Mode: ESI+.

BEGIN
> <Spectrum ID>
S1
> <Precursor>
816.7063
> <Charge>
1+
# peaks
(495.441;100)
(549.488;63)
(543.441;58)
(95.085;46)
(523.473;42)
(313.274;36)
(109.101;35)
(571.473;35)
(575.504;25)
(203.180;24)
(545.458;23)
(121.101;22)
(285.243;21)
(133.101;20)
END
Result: Main product ions: 549.488 C35H65O4+, 543.441 C35H59O4+, 495.441 C31H59O4+. triacylglycerol; TG 48:4; C51H90O6; [M+NH4]+. It comes off at 26.4 min.

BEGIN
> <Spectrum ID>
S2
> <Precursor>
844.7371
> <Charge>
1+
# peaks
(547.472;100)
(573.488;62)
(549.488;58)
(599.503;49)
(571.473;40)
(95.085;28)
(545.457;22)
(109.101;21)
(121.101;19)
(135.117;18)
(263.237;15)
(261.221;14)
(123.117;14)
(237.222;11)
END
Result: triacylglycerol; TG 50:4; C53H94O6; [M+NH4]+. It comes off at 26.7 min.

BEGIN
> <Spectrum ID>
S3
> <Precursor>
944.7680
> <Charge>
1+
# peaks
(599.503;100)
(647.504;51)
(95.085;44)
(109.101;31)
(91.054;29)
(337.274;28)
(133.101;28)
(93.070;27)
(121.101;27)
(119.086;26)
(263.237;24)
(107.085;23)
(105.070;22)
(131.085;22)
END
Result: Lipid: TG 58:10 (C61H98O6, [M+NH4]+). It comes off at 26.4 min.

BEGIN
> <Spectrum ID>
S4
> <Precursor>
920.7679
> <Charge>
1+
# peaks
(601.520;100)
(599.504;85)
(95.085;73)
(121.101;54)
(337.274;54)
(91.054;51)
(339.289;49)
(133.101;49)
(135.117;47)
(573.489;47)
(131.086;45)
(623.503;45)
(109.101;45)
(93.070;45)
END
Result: Level 3: TG 56:8 | C59H98O6 | [M+NH4]+. It comes off at 26.7 min.

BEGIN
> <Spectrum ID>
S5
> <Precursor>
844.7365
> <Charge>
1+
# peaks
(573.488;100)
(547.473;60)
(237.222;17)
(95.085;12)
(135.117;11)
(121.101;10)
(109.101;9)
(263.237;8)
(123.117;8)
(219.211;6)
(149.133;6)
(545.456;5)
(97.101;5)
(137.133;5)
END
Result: Fragment formulas: 573.488 C37H65O4+, 547.473 C35H63O4+, 237.222 C16H29O+, 95.085 C7H11+. Lipid: TG 50:4 (C53H94O6, [M+NH4]+). It comes off at 26.6 min.

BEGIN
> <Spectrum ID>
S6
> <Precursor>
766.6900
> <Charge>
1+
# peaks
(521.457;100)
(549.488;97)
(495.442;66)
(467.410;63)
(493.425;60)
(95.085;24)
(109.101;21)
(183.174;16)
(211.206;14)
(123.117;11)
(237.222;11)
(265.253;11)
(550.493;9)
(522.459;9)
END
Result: Main product ions: 549.488 C35H65O4+, 521.457 C33H61O4+, 495.442 C31H59O4+, 467.410 C29H55O4+. Lipid: TG 44:1 (C47H88O6, [M+NH4]+). It comes off at 26.5 min.

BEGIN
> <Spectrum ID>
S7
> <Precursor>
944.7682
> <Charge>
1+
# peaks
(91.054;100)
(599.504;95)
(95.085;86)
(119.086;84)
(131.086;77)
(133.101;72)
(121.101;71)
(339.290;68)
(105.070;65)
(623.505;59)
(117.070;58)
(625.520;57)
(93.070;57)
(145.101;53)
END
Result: Fragments: 599.504 C39H67O4+, 91.054 C7H7+. Lipid: TG 58:10 (C61H98O6, [M+NH4]+). It comes off at 26.5 min.

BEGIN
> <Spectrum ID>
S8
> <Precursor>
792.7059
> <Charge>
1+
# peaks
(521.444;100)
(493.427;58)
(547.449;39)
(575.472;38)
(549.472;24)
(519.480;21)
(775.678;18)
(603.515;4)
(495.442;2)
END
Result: The ion is C49H94NO6+. Class: Glycerolipids. (p = 0.96). It comes off at 26.5 min.

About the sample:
Species: Homo sapiens
MS platform: LTQ Velos ETD
Method: LC-MS/MS lipidomics positive mode
Clinical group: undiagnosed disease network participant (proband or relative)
Material: blood plasma
Dataset: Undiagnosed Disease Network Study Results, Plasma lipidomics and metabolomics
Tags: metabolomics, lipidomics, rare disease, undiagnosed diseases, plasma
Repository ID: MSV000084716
